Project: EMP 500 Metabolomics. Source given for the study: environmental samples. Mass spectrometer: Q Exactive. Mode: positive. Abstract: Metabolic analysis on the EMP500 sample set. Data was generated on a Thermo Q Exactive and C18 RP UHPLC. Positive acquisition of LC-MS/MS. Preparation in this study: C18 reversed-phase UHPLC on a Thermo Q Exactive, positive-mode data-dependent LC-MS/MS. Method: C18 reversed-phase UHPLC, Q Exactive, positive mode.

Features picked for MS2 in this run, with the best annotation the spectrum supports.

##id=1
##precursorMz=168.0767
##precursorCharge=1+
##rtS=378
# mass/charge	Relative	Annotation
59.0608	3
85.0396	4
109.0396	4
117.9595	3
118.9674	3
125.0822	11
126.0553	3
126.0661	20	C5H8N3O+ (loss of C2H2O)
127.0502	4
127.0615	3
150.0663	100	C7H8N3O+ (loss of H2O)
151.0695	4
168.0769	74	C7H10N3O2+ precursor
Annotation: C7H10N3O2+; most likely C7H9N3O2 as [M+H]+. No structure assigned.
Candidates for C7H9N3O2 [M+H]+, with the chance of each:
N-(6-methoxypyrimidin-4-yl)acetamide, COc1cc(NC(C)=O)ncn1 0.06
CC(=O)c1c(N)nc(C)[nH]c1=O (in silico) 0.04
N-(2-methyl-6-oxo-1H-pyrimidin-4-yl)acetamide, CC(=O)Nc1cc(=O)[nH]c(C)n1 (in silico) 0.03
none of these 0.87

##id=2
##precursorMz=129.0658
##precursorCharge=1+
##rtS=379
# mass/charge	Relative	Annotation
59.0609	3
60.0449	6	C2H6NO+ (loss of C3H3NO)
69.0339	3
70.0292	9	C3H4NO+ (loss of C2H5NO)
70.0654	3
84.0811	13
85.0397	20	C3H5N2O+ (loss of C2H4O)
87.0190	4
87.0554	100	C3H7N2O+ (loss of C2H2O)
88.0756	11
129.0660	3	C5H9N2O2+ precursor
Annotation: Composition C5H9N2O2+; not identified further.

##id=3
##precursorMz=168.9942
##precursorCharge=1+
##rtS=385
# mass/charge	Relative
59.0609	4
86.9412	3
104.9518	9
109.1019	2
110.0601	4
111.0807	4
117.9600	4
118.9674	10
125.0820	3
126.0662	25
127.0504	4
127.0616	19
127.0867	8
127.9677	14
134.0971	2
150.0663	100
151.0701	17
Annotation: No confident match or formula.

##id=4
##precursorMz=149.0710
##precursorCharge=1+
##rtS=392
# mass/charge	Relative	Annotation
68.0499	19	C4H6N+ (loss of C4H3NO)
80.0498	4	C5H6N+ (loss of C3H3NO)
84.0445	3	C4H6NO+ (loss of C4H3N)
105.0706	4
107.0606	5	C6H7N2+ (loss of C2H2O)
108.0557	4
121.0273	3
122.9650	5
124.9685	3
149.0710	100	C8H9N2O+ precursor
Annotation: Composition C8H9N2O+; not identified further.

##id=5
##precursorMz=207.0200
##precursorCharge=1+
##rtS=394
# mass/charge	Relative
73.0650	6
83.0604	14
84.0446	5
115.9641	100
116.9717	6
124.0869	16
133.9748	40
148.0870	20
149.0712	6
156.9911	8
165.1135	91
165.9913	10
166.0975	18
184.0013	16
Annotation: Not annotated.
